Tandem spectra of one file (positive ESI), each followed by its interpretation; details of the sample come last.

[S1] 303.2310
81.070 (12) <C6H9+>
95.085 (21) <C7H11+>
107.085 (19) <C8H11+>
109.101 (22) <C8H13+>
113.059 (22) <C6H9O2+>
119.085 (15) <C9H11+>
121.101 (18) <C9H13+>
133.101 (15) <C10H13+>
135.117 (16) <C10H15+>
147.116 (12) <C11H15+>
161.132 (12) <C12H17+>
175.148 (16) <C13H19+>
187.148 (11) <C14H19+>
189.163 (12) <C14H21+>
199.148 (15) <C15H19+>
243.210 (22) <C18H27+ (loss of C2H4O2)>
285.221 (23) <C20H29O+ (loss of H2O)>
303.231 (100) <precursor>
What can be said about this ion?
The ion is C20H31O2+. Observed at 4.9 min.

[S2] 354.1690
105.070 (22) <C8H9+>
139.039 (12) <C7H7O3+>
151.075 (9) <C9H11O2+>
216.138 (100) <C14H18NO+>
217.141 (8)
228.138 (33) <C15H18NO+>
293.200 (16)
294.204 (5)
336.158 (7) <C21H22NO3+ (loss of H2O)>
354.169 (22) <precursor>
Identity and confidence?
The ion is C21H24NO4+. Observed at 4.8 min.

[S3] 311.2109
105.070 (11) <C8H9+>
106.073 (1)
110.060 (1) <C6H8NO+>
136.112 (4) <C9H14N+>
152.070 (1)
162.127 (1) <C11H16N+>
164.107 (1) <C10H14NO+>
174.127 (1) <C12H16N+>
177.138 (1) <C11H17N2+>
189.138 (1) <C12H17N2+>
192.138 (2) <C12H18NO+>
202.086 (1)
205.133 (1) <C12H17N2O+>
207.149 (1) <C12H19N2O+>
240.174 (1) <C17H22N+ (loss of C3H5NO)>
253.170 (1) <C17H21N2+ (loss of C3H6O)>
275.199 (1)
311.211 (100) <precursor>
Identity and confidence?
The ion is C20H27N2O+. Observed at 4.4 min.

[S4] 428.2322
105.070 (34) <C8H9+>
156.080 (9) <C11H10N+>
173.107 (10) <C11H13N2+>
215.117 (10) <C13H15N2O+>
226.122 (100) <C15H16NO+>
227.125 (10)
428.231 (5) <precursor>
Best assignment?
C27H30N3O2+; most likely C27H29N3O2 as [M+H]+. No structure assigned. Observed at 4.9 min.

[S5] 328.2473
81.070 (4) <C6H9+>
86.060 (100) <C4H8NO+>
87.044 (7) <C4H7O2+>
95.085 (4) <C7H11+>
104.070 (29) <C4H10NO2+>
105.069 (7) <C8H9+>
109.101 (5) <C8H13+>
164.107 (5)
189.163 (4)
207.174 (4) <C14H23O+>
215.130 (4)
216.138 (7)
282.040 (5)
285.195 (3)
310.237 (28) <C18H32NO3+ (loss of H2O)>
What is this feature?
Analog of 3-hydroxytridecanoyl GABA (CCCCCCCCCCC(O)CC(=O)NCCCC(=O)O); mass difference +12.0000, +C. So [M+H]+ of C18H33NO4. The formula is firmer than the structure. Observed at 4.8 min.

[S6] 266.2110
67.054 (20) <C5H7+>
69.070 (11) <C5H9+>
71.049 (10) <C4H7O+>
81.070 (65) <C6H9+>
85.065 (4)
95.085 (67) <C7H11+>
109.101 (11) <C8H13+>
110.060 (8) <C6H8NO+>
112.075 (100) <C6H10NO+>
123.044 (10) <C7H7O2+>
124.076 (4) <C7H10NO+>
133.101 (6) <C10H13+>
137.132 (17) <C10H17+>
234.112 (5)
248.200 (4) <C16H26NO+ (loss of H2O)>
249.101 (5)
249.184 (8) <C16H25O2+ (loss of NH3)>
266.211 (44) <precursor>
What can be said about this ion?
The ion is C16H28NO2+. Observed at 4.6 min.

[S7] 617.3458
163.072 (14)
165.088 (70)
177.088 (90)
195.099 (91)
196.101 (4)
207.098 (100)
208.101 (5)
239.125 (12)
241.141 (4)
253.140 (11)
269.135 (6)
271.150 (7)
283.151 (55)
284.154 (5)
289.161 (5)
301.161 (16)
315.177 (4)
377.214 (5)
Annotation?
No confident match or formula. Observed at 4.7 min.

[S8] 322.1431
81.070 (4)
95.085 (5) <C7H11+>
105.070 (5) <C8H9+>
107.085 (4)
109.101 (4)
121.065 (4)
121.101 (4)
134.060 (8) <C8H8NO+>
144.080 (4)
162.127 (4)
195.080 (5) <C14H11O+>
199.098 (3)
214.122 (17) <C14H16NO+>
262.122 (4) <C18H16NO+ (loss of C2H4O2)>
276.138 (9) <C19H18NO+ (loss of CH2O2)>
304.132 (100) <C20H18NO2+ (loss of H2O)>
305.136 (13)
322.141 (9) <precursor>
What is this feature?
C20H20NO3+; most likely C20H19NO3 as [M+H]+. No structure assigned. Observed at 4.8 min.

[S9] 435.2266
105.070 (10) <C8H9+>
122.096 (1)
148.112 (2) <C10H14N+>
178.122 (6) <C11H16NO+>
191.117 (2) <C11H15N2O+>
205.133 (2) <C12H17N2O+>
208.133 (2) <C12H18NO2+>
247.144 (2) <C14H19N2O2+>
250.144 (1)
253.169 (2) <C17H21N2+>
260.128 (2) <C15H18NO3+>
297.195 (33) <C19H25N2O+>
298.198 (5)
351.206 (10) <C22H27N2O2+ (loss of C4H4O2)>
352.210 (2)
377.185 (7) <C23H25N2O3+ (loss of C3H6O)>
378.187 (1)
435.227 (100) <precursor>
Annotation?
C26H31N2O4+; most likely C26H30N2O4 as [M+H]+. No structure assigned. Observed at 4.5 min.

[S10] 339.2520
71.049 (38) <C4H7O+>
81.070 (56) <C6H9+>
95.085 (51) <C7H11+>
107.085 (46) <C8H11+>
109.101 (71) <C8H13+>
119.085 (41) <C9H11+>
121.101 (93) <C9H13+>
127.111 (38) <C8H15O+>
133.101 (43) <C10H13+>
135.117 (84) <C10H15+>
153.127 (39) <C10H17O+>
175.148 (63) <C13H19+>
189.163 (29) <C14H21+>
203.179 (30) <C15H23+>
235.169 (49) <C15H23O2+>
285.221 (43) <C20H29O+ (loss of 3 H2O)>
303.231 (100) <C20H31O2+ (loss of 2 H2O)>
321.242 (48) <C20H33O3+ (loss of H2O)>
Best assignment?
The ion is C20H35O4+. Observed at 4.9 min.

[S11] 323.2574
71.049 (39) <C4H7O+>
81.070 (86) <C6H9+>
93.070 (43) <C7H9+>
95.085 (91) <C7H11+>
105.070 (48) <C8H9+>
107.085 (63) <C8H11+>
109.101 (100) <C8H13+>
119.085 (43) <C9H11+>
121.101 (60) <C9H13+>
123.117 (43) <C9H15+>
127.111 (41)
135.117 (57) <C10H15+>
147.116 (63) <C11H15+>
189.163 (37)
201.163 (69)
293.247 (36)
305.247 (47) <C20H33O2+ (loss of H2O)>
323.257 (51) <precursor>
What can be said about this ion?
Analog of Androstane-3,17-diol (CC12CCC3C(CCC4CC(O)CCC43C)C1CCC2O); mass difference +30.0106, +CH2O. That gives C20H34O3 ([M+H]+). The scaffold is a hypothesis. Observed at 4.4 min.

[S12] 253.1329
81.070 (2)
112.075 (26) <C6H10NO+>
113.079 (2)
177.088 (2)
234.148 (3)
235.124 (2)
236.130 (5)
238.110 (59) <C15H14N2O+•>
239.113 (4)
253.133 (100) <precursor>
What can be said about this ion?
C16H17N2O+; most likely C16H16N2O as [M+H]+. No structure assigned. Observed at 4.7 min.

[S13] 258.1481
69.070 (3)
81.070 (4) <C6H9+>
95.085 (5) <C7H11+>
105.070 (80) <C8H9+>
106.073 (4)
109.101 (3)
119.085 (3)
121.101 (3)
161.132 (4)
188.142 (4)
202.122 (4) <C13H16NO+ (loss of C3H4O)>
212.143 (12) <C15H18N+ (loss of CH2O2)>
225.114 (20) <C15H15NO+•>
231.065 (6)
240.138 (89) <C16H18NO+ (loss of H2O)>
241.141 (7)
258.148 (100) <precursor>
What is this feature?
The ion is C16H20NO2+. Observed at 4.9 min.

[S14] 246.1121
105.071 (8)
121.066 (7)
125.071 (13)
134.060 (15) <C8H8NO+>
144.080 (4)
145.084 (5)
158.096 (6) <C11H12N+ (loss of C3H4O3)>
160.075 (5) <C10H10NO+ (loss of C4H6O2)>
176.106 (4) <C11H14NO+ (loss of C3H2O2)>
186.091 (4) <C12H12NO+ (loss of C2H4O2)>
188.107 (7) <C12H14NO+ (loss of C2H2O2)>
200.106 (23) <C13H14NO+ (loss of CH2O2)>
205.132 (6)
214.122 (13)
228.065 (5)
228.101 (100) <C14H14NO2+ (loss of H2O)>
229.105 (7)
246.111 (45) <precursor>
What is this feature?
The ion is C14H16NO3+. Observed at 4.6 min.

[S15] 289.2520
81.070 (52) <C6H9+>
93.070 (31) <C7H9+>
95.085 (59) <C7H11+>
105.070 (29) <C8H9+>
107.085 (47) <C8H11+>
109.101 (65) <C8H13+>
119.085 (33) <C9H11+>
121.101 (63) <C9H13+>
123.117 (35) <C9H15+>
127.111 (30) <C8H15O+>
135.116 (40) <C10H15+>
147.116 (51) <C11H15+>
149.132 (70) <C11H17+>
203.179 (44) <C15H23+ (loss of C5H10O)>
243.065 (30)
271.060 (37)
271.241 (64) <C20H31+ (loss of H2O)>
289.252 (100) <precursor>
Identity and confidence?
The ion is C20H33O+. Observed at 4.9 min.

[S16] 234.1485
91.054 (29) <C7H7+>
98.096 (5) <C6H12N+>
116.107 (100) <C6H14NO+>
205.086 (31)
206.089 (7)
217.085 (5)
234.148 (16) <precursor>
What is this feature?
The ion is C14H20NO2+. Class: Benzene and substituted derivatives. Observed at 4.5 min.

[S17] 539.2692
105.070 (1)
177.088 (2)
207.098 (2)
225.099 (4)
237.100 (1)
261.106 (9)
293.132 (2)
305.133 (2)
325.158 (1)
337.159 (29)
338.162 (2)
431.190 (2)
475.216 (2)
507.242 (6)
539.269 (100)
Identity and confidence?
No annotation. Observed at 4.9 min.

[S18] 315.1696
85.028 (3) <C4H5O2+>
105.070 (2)
135.091 (1)
153.054 (10) <C8H9O3+>
162.115 (5) <C10H14N2+•>
163.123 (43) <C10H15N2+>
164.126 (2)
177.088 (2)
189.138 (11) <C12H17N2+>
203.154 (21) <C13H19N2+>
204.157 (1)
231.149 (21) <C14H19N2O+ (loss of C4H4O2)>
232.152 (2)
245.128 (1)
257.128 (6) <C15H17N2O2+ (loss of C3H6O)>
315.169 (100) <precursor>
What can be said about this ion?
Tentative composition C18H23N2O3+. Observed at 4.7 min.

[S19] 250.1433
86.096 (100) <C5H12N+>
91.054 (42) <C7H7+>
132.102 (53) <C6H14NO2+>
191.154 (4)
204.138 (20) <C13H18NO+ (loss of CH2O2)>
250.143 (6) <precursor>
Identity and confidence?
Level 3: related to FA 9:4 amide of leucine, with -CH2 (-14.0157 Da). That gives C14H19NO3 ([M+H]+). Reads as one CH2 fewer (demethylated form or lower homolog). Observed at 4.4 min.

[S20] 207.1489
84.960 (3)
106.073 (3)
114.055 (3)
123.100 (4)
124.112 (8) <C8H14N+ (loss of C4H5NO)>
138.127 (3)
148.075 (4) <C9H10NO+ (loss of C3H9N)>
151.123 (86) <C9H15N2+ (loss of C3H4O)>
152.126 (4)
163.123 (5) <C10H15N2+ (loss of C2H4O)>
165.091 (4)
165.110 (3)
166.122 (16) <C10H16NO+ (loss of C2H3N)>
177.088 (11)
179.154 (3)
189.138 (17) <C12H17N2+ (loss of H2O)>
190.122 (8) <C12H16NO+ (loss of NH3)>
207.149 (100) <precursor>
Annotation?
C12H19N2O+; most likely C12H18N2O as [M+H]+. No structure assigned. Observed at 4.5 min.

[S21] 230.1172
105.070 (100) <C8H9+>
106.073 (6)
125.071 (23)
170.096 (3)
181.106 (3)
188.107 (21) <C12H14NO+ (loss of C2H2O)>
202.122 (58) <C13H16NO+ (loss of CO)>
203.127 (4)
230.117 (97) <precursor>
What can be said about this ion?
The ion is C14H16NO2+. Observed at 4.7 min.

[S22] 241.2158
69.070 (41) <C5H9+>
71.049 (65) <C4H7O+>
81.070 (100) <C6H9+>
83.085 (46) <C6H11+>
85.065 (21) <C5H9O+>
95.085 (87) <C7H11+>
97.101 (21) <C7H13+>
99.080 (60) <C6H11O+>
107.085 (23) <C8H11+>
109.101 (77) <C8H13+>
121.101 (25) <C9H13+>
123.117 (62) <C9H15+>
135.117 (38)
137.132 (99) <C10H17+>
149.132 (53)
205.195 (27) <C15H25+ (loss of 2 H2O)>
211.205 (89) <C14H27O+ (loss of CH2O)>
241.216 (88) <precursor>
What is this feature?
C15H29O2+; most likely C15H28O2 as [M+H]+. No structure assigned. Observed at 4.5 min.

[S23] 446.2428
105.070 (24) <C8H9+>
156.080 (8) <C11H10N+>
173.107 (10) <C11H13N2+>
215.117 (12) <C13H15N2O+>
226.122 (100) <C15H16NO+>
227.126 (9)
244.133 (4) <C15H18NO2+>
428.234 (3)
What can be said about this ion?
C27H32N3O3+; most likely C27H31N3O3 as [M+H]+. No structure assigned. Observed at 4.9 min.

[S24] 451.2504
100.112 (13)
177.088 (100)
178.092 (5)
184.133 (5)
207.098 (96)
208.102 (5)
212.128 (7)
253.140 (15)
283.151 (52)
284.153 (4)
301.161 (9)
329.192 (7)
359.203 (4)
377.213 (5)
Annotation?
No confident match or formula. Observed at 4.7 min.

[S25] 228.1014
91.054 (72) <C7H7+>
105.070 (21) <C8H9+>
110.060 (100) <C6H8NO+>
111.063 (4)
125.071 (26)
167.070 (7)
170.096 (5) <C12H12N+ (loss of C2H2O2)>
210.148 (8)
228.101 (33) <precursor>
What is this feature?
The ion is C14H14NO2+. Observed at 4.5 min.

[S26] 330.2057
97.065 (32) <C6H9O+>
105.070 (18) <C8H9+>
115.075 (10) <C6H11O2+>
214.122 (6) <C14H16NO+>
216.138 (100) <C14H18NO+>
217.141 (7)
298.227 (8)
315.049 (4)
330.206 (14) <precursor>
Identity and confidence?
The ion is C20H28NO3+. Observed at 4.4 min.

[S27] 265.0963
81.070 (3)
95.085 (3)
112.075 (4)
118.065 (18) <C8H8N+>
120.044 (22) <C7H6NO+>
139.039 (5)
148.039 (94) <C8H6NO2+>
149.042 (4)
168.078 (8)
191.106 (3)
203.106 (4)
237.102 (4)
247.085 (8) <C16H11N2O+ (loss of H2O)>
265.097 (100) <precursor>
What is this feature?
C16H13N2O2+; most likely C16H12N2O2 as [M+H]+. No structure assigned. Observed at 4.7 min.
Structure candidates for C16H12N2O2 [M+H]+, most likely first: O=C1Nc2ccccc2C(=O)N2c3ccccc3CC12 (45%); 2-hydroxy-2-(1H-indol-3-yl)-1H-indol-3-one, O=C1c2ccccc2NC1(O)c1c[nH]c2ccccc12 (4%); none of these (51%)

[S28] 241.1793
67.054 (36) <C5H7+>
81.070 (84) <C6H9+>
85.065 (35) <C5H9O+>
93.070 (49) <C7H9+>
95.085 (100) <C7H11+>
107.085 (56) <C8H11+>
109.101 (71) <C8H13+>
121.101 (53) <C9H13+>
131.085 (30) <C10H11+>
149.096 (36)
153.091 (35) <C9H13O2+ (loss of C5H12O)>
163.148 (67) <C12H19+ (loss of C2H6O3)>
182.117 (32)
187.148 (94) <C14H19+ (loss of 3 H2O)>
198.112 (43)
199.115 (81)
205.158 (54) <C14H21O+ (loss of 2 H2O)>
223.169 (64) <C14H23O2+ (loss of H2O)>
Best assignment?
The ion is C14H25O3+. Observed at 4.6 min.

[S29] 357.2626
71.049 (29) <C4H7O+>
81.070 (52) <C6H9+>
95.085 (51) <C7H11+>
107.085 (41) <C8H11+>
109.101 (67) <C8H13+>
119.085 (33) <C9H11+>
121.101 (73) <C9H13+>
123.116 (36) <C9H15+>
127.111 (38) <C8H15O+>
133.101 (32) <C10H13+>
135.117 (67) <C10H15+>
153.127 (38) <C10H17O+>
175.148 (52) <C13H19+>
235.169 (44)
285.220 (42) <C20H29O+ (loss of H8O4)>
303.231 (100) <C20H31O2+ (loss of 3 H2O)>
321.241 (72) <C20H33O3+ (loss of 2 H2O)>
339.252 (53) <C20H35O4+ (loss of H2O)>
What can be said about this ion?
C20H37O5+; most likely C20H36O5 as [M+H]+. No structure assigned. Observed at 4.9 min.

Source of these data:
Sample origin: Alternaria
MS platform: Q Exactive
Study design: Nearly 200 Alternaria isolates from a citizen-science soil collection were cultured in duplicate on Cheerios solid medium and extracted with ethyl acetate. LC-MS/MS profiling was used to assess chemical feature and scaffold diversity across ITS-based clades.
Sample: extract: ethyl acetate; method: C18 reverse phase, positive ESI, Q Exactive; material: fungal culture extract; time: 3 weeks
Project: Chemical and Genetic Fungal Diversity
